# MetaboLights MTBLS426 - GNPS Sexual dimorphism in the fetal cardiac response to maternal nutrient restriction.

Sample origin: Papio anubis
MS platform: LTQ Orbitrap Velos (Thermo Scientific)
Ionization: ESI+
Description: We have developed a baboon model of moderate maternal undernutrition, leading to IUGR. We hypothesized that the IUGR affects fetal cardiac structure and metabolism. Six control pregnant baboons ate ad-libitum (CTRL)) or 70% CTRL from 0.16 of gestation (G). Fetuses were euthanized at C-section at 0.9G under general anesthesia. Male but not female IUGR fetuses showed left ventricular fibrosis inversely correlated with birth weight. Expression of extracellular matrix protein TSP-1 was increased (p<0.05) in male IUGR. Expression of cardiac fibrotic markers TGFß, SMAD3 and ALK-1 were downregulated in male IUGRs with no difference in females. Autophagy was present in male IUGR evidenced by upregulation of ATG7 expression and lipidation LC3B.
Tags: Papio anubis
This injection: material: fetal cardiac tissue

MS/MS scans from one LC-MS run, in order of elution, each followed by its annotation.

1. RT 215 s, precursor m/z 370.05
158.0437, 100 / 370.0527, 39 (C10H14N5NaO7P+ precursor) / 234.9979, 30 / 120.9661, 29 / 250.0938, 24 / 119.0104, 20 (C5H4NaO2+) / 272.0764, 6 / 136.0616, 6 (C5H6N5+ protonated adenine) / 216.9876, 1 / 238.0092, 1
What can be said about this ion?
adenosine 5'-monophosphate, C10H14N5O7P, [M+Na]+, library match (level 2). SMILES Nc1ncnc2c1ncn2C1OC(COP(=O)(O)O)C(O)C1O

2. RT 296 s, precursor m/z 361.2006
361.2007, 100 (C21H29O5+ precursor) / 163.1116, 22 (C11H15O+ (loss of C10H14O4)) / 343.1902, 10 (C21H27O4+ (loss of H2O)) / 301.1792, 5 (C19H25O3+ (loss of C2H4O2)) / 121.0647, 3 (C8H9O+) / 283.1683, 3 (C19H23O2+ (loss of C2H6O3)) / 285.1831, 3 (C19H25O2+ (loss of C2H4O3)) / 325.1793, 3 (C21H25O3+ (loss of 2 H2O)) / 307.1690, 3 (C21H23O2+ (loss of 3 H2O)) / 267.1747, 2 (C19H23O+ (loss of C2H6O4))
What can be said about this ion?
Level 3: C21H28O5 | [M+H]+ | Cortisone or isomer | CC12CCC(=O)C=C1CCC1C2C(=O)CC2(C)C1CCC2(O)C(=O)CO

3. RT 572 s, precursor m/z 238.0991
220.0886, 100 (C13H15ClN+ (loss of H2O)) / 238.0992, 99 (C13H17ClNO+ precursor) / 207.0570, 88 (C12H12ClO+ (loss of CH5N)) / 179.0621, 63 (C11H12Cl+ (loss of C2H5NO)) / 125.0151, 55 (C7H6Cl+ chlorobenzyl) / 163.0309, 11 (C10H8Cl+ (loss of C3H9NO)) / 189.0465, 9 (C12H10Cl+ (loss of CH7NO)) / 152.0260, 8 (C8H7ClN+ (loss of C5H10O)) / 116.9680, 3 / 165.0102, 2
What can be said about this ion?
Neutral formula C13H16ClNO ([M+H]+); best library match Ketamine, SMILES CNC1(c2ccccc2Cl)CCCCC1=O.

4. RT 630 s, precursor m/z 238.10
238.0993, 100 (C13H17ClNO+ precursor) / 207.0571, 28 (C12H12ClO+ (loss of CH5N)) / 220.0887, 25 (C13H15ClN+ (loss of H2O)) / 179.0622, 13 (C11H12Cl+ (loss of C2H5NO)) / 125.0151, 8 (C7H6Cl+ chlorobenzyl) / 152.0262, 2 (C8H7ClN+ (loss of C5H10O)) / 196.0393, 2 / 195.0357, 1 / 189.0469, 1 (C12H10Cl+ (loss of CH7NO)) / 163.0307, 1 (C10H8Cl+ (loss of C3H9NO))
Annotation?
Neutral formula C13H16ClNO ([M+H]+); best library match Ketamine, SMILES CNC1(c2ccccc2Cl)CCCCC1=O. Belongs to Benzene and substituted derivatives.

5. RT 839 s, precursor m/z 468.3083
184.0733, 100 (C5H15NO4P+) / 104.1068, 42 (C5H14NO+) / 468.3085, 24 (C22H47NO7P+ precursor) / 450.2979, 9 (C22H45NO6P+ (loss of H2O)) / 285.2426, 4 / 258.1097, 3
Best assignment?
Level 3: LPC 14:0 | C22H46NO7P | [M+H]+.

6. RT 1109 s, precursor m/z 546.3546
184.0732, 100 (C5H15NO4P+) / 104.1068, 33 (C5H14NO+) / 546.3553, 14 (C28H53NO7P+ precursor) / 528.3450, 8 (C28H51NO6P+ (loss of H2O)) / 258.1096, 2 / 363.2896, 2 / 124.9997, 1
Identity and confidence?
Fragments are those of a lysophosphatidylcholine. Mass fits LPC 20:3, C28H52NO7P, as [M+H]+.

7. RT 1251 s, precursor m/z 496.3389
184.0731, 100 (C5H15NO4P+) / 104.1068, 40 (C5H14NO+) / 496.3395, 22 (C24H51NO7P+ precursor) / 478.3291, 9 (C24H49NO6P+ (loss of H2O)) / 313.2738, 3 / 258.1099, 2
Which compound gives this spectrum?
Lipid: LPC 16:0 (C24H50NO7P, [M+H]+).

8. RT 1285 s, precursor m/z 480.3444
480.3453, 100 (C24H51NO6P+ precursor) / 104.1069, 21 (C5H14NO+) / 240.0997, 10 (C8H19NO5P+) / 184.0734, 9 (C5H15NO4P+) / 181.0263, 6 (C5H10O5P+) / 124.9999, 2 (C2H6O4P+)
What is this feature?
[M+H]+ of LPC O-16:1, C24H50NO6P; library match, given at the level the spectrum supports.

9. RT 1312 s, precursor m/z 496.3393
184.0733, 100 (C5H15NO4P+) / 104.1068, 37 (C5H14NO+) / 496.3448, 13 (C24H51NO7P+ precursor) / 478.3296, 7 (C24H49NO6P+ (loss of H2O)) / 313.2740, 3 / 258.1097, 2 / 124.9995, 1
What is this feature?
Level 3: LPC 16:0 | C24H50NO7P | [M+H]+.

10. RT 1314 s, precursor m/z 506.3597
506.3598, 100 (C26H53NO6P+ precursor) / 104.1068, 23 (C5H14NO+) / 240.0995, 11 (C8H19NO5P+) / 184.0732, 10 (C5H15NO4P+) / 181.0261, 7 (C5H10O5P+) / 124.9999, 2 (C2H6O4P+) / 166.0624, 1 (C5H13NO3P+)
Identity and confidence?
C26H52NO6P, [M+H]+: LPC O-18:2 or an isomer (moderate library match).

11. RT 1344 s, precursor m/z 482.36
104.1068, 100 (C5H14NO+) / 482.3588, 43 (C24H53NO6P+ precursor) / 184.0731, 27 (C5H15NO4P+) / 124.9998, 5 (C2H6O4P+) / 240.0992, 4 (C8H19NO5P+) / 181.0261, 3 (C5H10O5P+) / 105.1098, 2 / 241.1036, 2 / 185.0773, 1 / 133.0861, 1
Annotation?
Lipid LPC O-16:0 (C24H52NO6P, [M+H]+), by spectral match. The isomer PC O-16:0 fits about as well.

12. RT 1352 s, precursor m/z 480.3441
480.3448, 100 (C24H51NO6P+ precursor) / 104.1068, 71 (C5H14NO+) / 184.0732, 48 (C5H15NO4P+) / 240.0996, 32 (C8H19NO5P+) / 181.0261, 28 (C5H10O5P+) / 124.9997, 19 (C2H6O4P+) / 166.0625, 4 / 339.2893, 1 / 95.0853, 1
What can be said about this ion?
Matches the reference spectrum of LPC O-16:1: C24H50NO6P, ion [M+H]+. Double-bond position and branching are not determined. Belongs to ether lysophosphatidylcholine.

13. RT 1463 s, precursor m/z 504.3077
461.2637, 100 (C21H43NaO7P+ (loss of C2H5N)) / 341.3047, 13 (C21H41O3+ (loss of C2H7NNaO4P)) / 443.2531, 12 (C21H41NaO6P+ (loss of C2H7NO)) / 182.0063, 7 / 448.2671, 4 / 238.0324, 4 / 195.0025, 3 (C3H9NaO6P+) / 120.9661, 3 / 135.0805, 3 / 220.0217, 2
Which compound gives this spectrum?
C23H48NO7P, seen as [M+Na]+: LPE 18:0.

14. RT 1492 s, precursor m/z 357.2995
247.2424, 100 (C18H31+ (loss of C3H10O4)) / 135.1169, 97 (C10H15+) / 121.1011, 92 (C9H13+) / 265.2527, 75 (C18H33O+ (loss of C3H8O3)) / 339.2895, 58 (C21H39O3+ (loss of H2O)) / 95.0853, 55 (C7H11+) / 109.1010, 51 (C8H13+) / 149.1325, 46 (C11H17+) / 97.1007, 31 (C7H13+) / 163.1482, 29 (C12H19+ (loss of C9H22O4))
What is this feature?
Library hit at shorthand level: MG 18:1 | C21H40O4 | [M+H]+. (monoacylglycerol)

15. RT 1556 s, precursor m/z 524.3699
184.0732, 100 (C5H15NO4P+) / 104.1068, 40 (C5H14NO+) / 524.3710, 24 (C26H55NO7P+ precursor) / 506.3601, 12 (C26H53NO6P+ (loss of H2O)) / 341.3052, 3 / 258.1101, 2 / 124.9998, 1
Which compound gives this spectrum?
[M+H]+ of LPC 18:0, C26H54NO7P (rule-based lipid annotation).

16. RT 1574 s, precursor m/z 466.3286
294.3155, 100 (C20H40N+ (loss of C3H9O6P)) / 312.3261, 39 (C20H42NO+ (loss of C3H7O5P)) / 466.3288, 20 (C23H49NO6P+ precursor) / 448.3184, 18 / 392.2924, 12 (C20H43NO4P+ (loss of C3H6O2)) / 155.0104, 4 (C3H8O5P+)
What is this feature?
C23H48NO6P, seen as [M+H]+: LPE O-18:1.

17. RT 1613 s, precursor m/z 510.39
104.1068, 100 (C5H14NO+) / 510.3898, 62 (C26H57NO6P+ precursor) / 184.0732, 24 (C5H15NO4P+) / 449.2399, 8 / 240.0996, 6 (C8H19NO5P+) / 124.9998, 4 (C2H6O4P+) / 181.0261, 4 (C5H10O5P+) / 105.1100, 3 / 167.9796, 3 / 241.1027, 2
What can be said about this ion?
LPC O-18:0, C26H56NO6P, [M+H]+ (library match).

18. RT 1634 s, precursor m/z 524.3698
184.0732, 100 (C5H15NO4P+) / 104.1068, 35 (C5H14NO+) / 296.2948, 10 (C19H38NO+) / 116.0705, 7 (C5H10NO2+) / 201.1600, 6 / 124.9998, 4 (C2H6O4P+) / 506.3601, 4 / 297.2981, 4 / 341.3046, 3 / 202.1629, 2
What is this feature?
LPC 18:0, C26H54NO7P, [M+H]+; lysophosphatidylcholine by its class-specific fragments.

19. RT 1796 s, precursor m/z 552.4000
184.0733, 100 (C5H15NO4P+) / 552.4025, 60 (C28H59NO7P+ precursor) / 104.1068, 48 (C5H14NO+) / 534.3909, 15 (C28H57NO6P+ (loss of H2O)) / 369.3361, 3 / 258.1117, 2 / 411.3479, 2 / 239.2359, 1 / 109.1010, 1
Which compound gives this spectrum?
lysophosphatidylcholine; LPC 20:0; C28H58NO7P; [M+H]+.

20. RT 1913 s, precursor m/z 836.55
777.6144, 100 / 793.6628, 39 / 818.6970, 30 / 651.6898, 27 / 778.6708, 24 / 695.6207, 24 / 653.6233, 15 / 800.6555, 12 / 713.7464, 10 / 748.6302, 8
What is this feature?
No annotation.

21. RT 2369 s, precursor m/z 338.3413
338.3415, 100 (C22H44NO+ precursor) / 97.1009, 38 (C7H13+) / 303.3048, 36 (C22H39+ (loss of H2O + NH3)) / 135.1168, 32 (C10H15+) / 95.0853, 31 (C7H11+) / 321.3152, 28 (C22H41O+ (loss of NH3)) / 149.1326, 27 (C11H17+ (loss of C11H27NO)) / 109.1010, 26 (C8H13+) / 121.1012, 25 (C9H13+) / 111.1167, 25 (C8H15+)
Best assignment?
C22H43NO, [M+H]+: FA 22:1 amide or an isomer (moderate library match).

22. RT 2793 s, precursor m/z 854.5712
184.0731, 100 (C5H15NO4P+) / 767.4592, 29 / 185.0759, 10 / 102.0547, 6 (C4H8NO2+) / 671.4974, 5 / 240.2691, 5 (C16H34N+) / 616.7443, 5 / 565.6379, 4 / 344.6935, 4 / 124.9993, 4 (C2H6O4P+)
Annotation?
Lipid: PC 42:10 (C50H80NO8P, [M+H]+). Only the total of carbons and double bonds is known.

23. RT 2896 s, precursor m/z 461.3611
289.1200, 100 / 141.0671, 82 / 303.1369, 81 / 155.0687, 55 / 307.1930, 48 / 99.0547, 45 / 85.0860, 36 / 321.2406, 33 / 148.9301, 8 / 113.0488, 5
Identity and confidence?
Not annotated.

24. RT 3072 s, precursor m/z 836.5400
184.0731, 100 / 651.5341, 56 / 341.3051, 18 (C21H41O3+) / 207.9981, 14 / 95.0852, 12 (C7H11+) / 185.0767, 9 / 131.0855, 9 (C10H11+) / 119.0854, 9 (C9H11+) / 91.0540, 9 (C7H7+) / 109.1010, 8 (C8H13+)
Identity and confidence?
phosphatidylserine; PS 40:6; C46H78NO10P; [M+H]+. Sum composition; the individual chains are not resolved.

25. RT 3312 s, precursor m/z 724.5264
361.2740, 100 (C23H37O3+) / 364.2612, 46 / 266.2844, 38 (C18H36N+) / 203.1795, 25 (C15H23+) / 119.0856, 23 (C9H11+) / 129.0547, 18 (C6H9O3+) / 133.1013, 17 (C10H13+) / 91.0540, 16 (C7H7+) / 95.0853, 15 (C7H11+) / 93.0696, 13 (C7H9+)
Best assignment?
C41H74NO7P, seen as [M+H]+: PE O-36:5. Belongs to ether phosphatidylethanolamine.

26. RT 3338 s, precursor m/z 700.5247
337.2737, 100 (C21H37O3+) / 364.2611, 16 / 266.2842, 12 (C18H36N+) / 95.0853, 6 (C7H11+) / 109.1010, 5 (C8H13+) / 313.2734, 4 (C19H37O3+) / 263.2369, 3 (C18H31O+) / 123.1167, 3 (C9H15+) / 121.1011, 3 (C9H13+) / 133.1013, 2 (C10H13+)
Which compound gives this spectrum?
C39H74NO7P, seen as [M+H]+: PE O-34:3.

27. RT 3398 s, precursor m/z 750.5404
387.2893, 100 (C25H39O3+) / 359.2581, 43 / 364.2609, 22 (C18H39NO4P+) / 392.2921, 18 / 361.2735, 13 (C23H37O3+) / 119.0854, 13 (C9H11+) / 266.2841, 12 (C18H36N+) / 294.3155, 10 / 131.0854, 10 (C10H11+) / 93.0696, 10 (C7H9+)
Best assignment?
[M+H]+ of C43H76NO7P. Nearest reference: PE O-38:6; the fit is partial. Class: ether phosphatidylethanolamine.

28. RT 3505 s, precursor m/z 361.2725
361.2737, 100 (C23H37O3+ precursor) / 119.0855, 52 (C9H11+) / 129.0546, 48 (C6H9O3+) / 95.0853, 39 (C7H11+) / 133.1012, 37 (C10H13+) / 203.1793, 36 (C15H23+ (loss of C8H14O3)) / 93.0696, 35 (C7H9+) / 91.0539, 33 (C7H7+) / 105.0697, 31 (C8H9+) / 121.1011, 28 (C9H13+)
What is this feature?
Tentative: *OCC1CO1 with * = one 20:4 acyl chain (C23H36O3, [M+H]+).

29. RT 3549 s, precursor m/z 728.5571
337.2741, 100 (C21H37O3+) / 392.2926, 16 / 294.3157, 13 (C20H40N+) / 339.2894, 8 (C21H39O3+) / 95.0854, 6 (C7H11+) / 109.1011, 4 (C8H13+) / 123.1169, 3 (C9H15+) / 263.2372, 3 (C18H31O+) / 121.1012, 2 (C9H13+) / 133.1014, 2 (C10H13+)
Which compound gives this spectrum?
Lipid PE O-36:3 (C41H78NO7P, [M+H]+), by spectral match. (ether phosphatidylethanolamine)

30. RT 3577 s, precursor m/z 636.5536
337.2738, 100 (C21H37O3+) / 339.2892, 98 (C21H39O3+) / 601.5192, 38 (C39H69O4+ (loss of H2O + NH3)) / 95.0853, 9 (C7H11+) / 263.2361, 9 (C18H31O+) / 265.2524, 6 (C18H33O+) / 121.1005, 5 (C9H13+) / 133.1009, 5 (C10H13+) / 135.1166, 4 (C10H15+) / 245.2227, 4
Best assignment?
Fragments are those of a diacylglycerol. Mass fits DG 18:1_18:2, C39H70O5, as [M+NH4]+.

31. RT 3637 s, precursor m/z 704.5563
313.2738, 100 (C19H37O3+) / 294.3157, 34 (C20H40N+) / 314.2774, 18 / 184.0734, 16 (C5H15NO4P+) / 392.2926, 14 (C20H43NO4P+) / 257.2478, 14 (C16H33O2+) / 95.0854, 12 (C7H11+) / 109.1011, 8 (C8H13+) / 295.3189, 6 / 239.2371, 5 (C16H31O+)
Annotation?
[M+H]+ of PE O-34:1, C39H78NO7P; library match, given at the level the spectrum supports.

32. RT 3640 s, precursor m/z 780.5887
389.3051, 100 (C25H41O3+) / 392.2923, 19 / 294.3156, 11 (C20H40N+) / 95.0853, 5 (C7H11+) / 121.1012, 5 (C9H13+) / 93.0696, 4 (C7H9+) / 107.0854, 3 (C8H11+) / 135.1169, 3 (C10H15+) / 119.0855, 3 (C9H11+) / 105.0698, 3 (C8H9+)
What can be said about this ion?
PE O-40:5, C45H82NO7P, [M+H]+ (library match). Belongs to ether phosphatidylethanolamine.

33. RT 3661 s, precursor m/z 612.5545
313.2735, 100 (C19H37O3+) / 264.2684, 96 (C18H34N+) / 339.2894, 96 (C21H39O3+) / 577.5194, 36 (C37H69O4+ (loss of H2O + NH3)) / 95.0853, 14 (C7H11+) / 109.1009, 10 (C8H13+) / 97.1008, 10 (C7H13+) / 265.2525, 8 (C18H33O+) / 135.1165, 7 (C10H15+) / 121.1006, 7 (C9H13+)
What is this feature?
Formula only (level 4): ion C37H74NO5+; adduct uncertain.

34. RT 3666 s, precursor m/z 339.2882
339.2894, 100 (C21H39O3+ precursor) / 95.0853, 18 (C7H11+) / 121.1011, 15 (C9H13+) / 135.1169, 15 (C10H15+) / 97.1009, 14 (C7H13+) / 109.1010, 12 (C8H13+) / 149.1325, 8 (C11H17+ (loss of C10H22O3)) / 265.2525, 7 (C18H33O+ (loss of C3H6O2)) / 111.1167, 6 (C8H15+) / 247.2421, 6 (C18H31+ (loss of C3H8O3))
What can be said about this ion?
MG 18:1, C21H40O4, [M+H-H2O]+ (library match).

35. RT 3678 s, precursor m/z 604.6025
264.2684, 100 (C18H34N+) / 282.2789, 18 (C18H36NO+) / 95.0852, 13 (C7H11+) / 252.2683, 13 (C17H34N+) / 109.1010, 10 (C8H13+) / 121.1010, 8 (C9H13+) / 97.1009, 7 (C7H13+) / 135.1167, 6 (C10H15+) / 107.0853, 3 / 93.0696, 3
Best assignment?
Lipid: Cer 18:1;O2/22:0 (C40H79NO3, [M+H-H2O]+).

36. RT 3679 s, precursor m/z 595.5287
339.2891, 100 (C21H39O3+) / 313.2734, 54 (C19H37O3+) / 265.2524, 45 (C18H33O+) / 257.2474, 34 (C16H33O2+) / 239.2368, 31 (C16H31O+) / 95.0852, 29 (C7H11+) / 109.1009, 24 (C8H13+) / 247.2419, 19 (C18H31+) / 97.1009, 16 (C7H13+) / 135.1168, 14 (C10H15+)
Which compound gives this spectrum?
Lipid DG 16:0_18:1 (C37H70O5, [M+H]+), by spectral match. Class: diacylglycerol.

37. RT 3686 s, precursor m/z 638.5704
339.2893, 100 (C21H39O3+) / 310.3103, 52 (C20H40NO+) / 638.5753, 46 (C39H76NO5+ precursor) / 372.3657, 40 / 311.3144, 39 / 371.3640, 31 / 353.3516, 26 / 603.5334, 22 (C39H71O4+ (loss of H2O + NH3)) / 620.6155, 18 / 354.3577, 16
Which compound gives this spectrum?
Formula only (level 4): ion C39H76NO5+; adduct uncertain.

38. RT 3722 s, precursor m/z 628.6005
262.2532, 100 (C18H32N+) / 264.2685, 89 (C18H34N+) / 263.2565, 32 / 265.2718, 30 / 280.2636, 23 (C18H34NO+) / 282.2792, 21 (C18H36NO+) / 250.2532, 13 (C17H32N+) / 252.2687, 12 (C17H34N+) / 281.2670, 7 / 628.6026, 7 (C42H78NO2+ precursor)
Annotation?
Cer 42:3;O2, C42H79NO3, [M+H-H2O]+; ceramide by its class-specific fragments. Sum composition; the individual chains are not resolved.
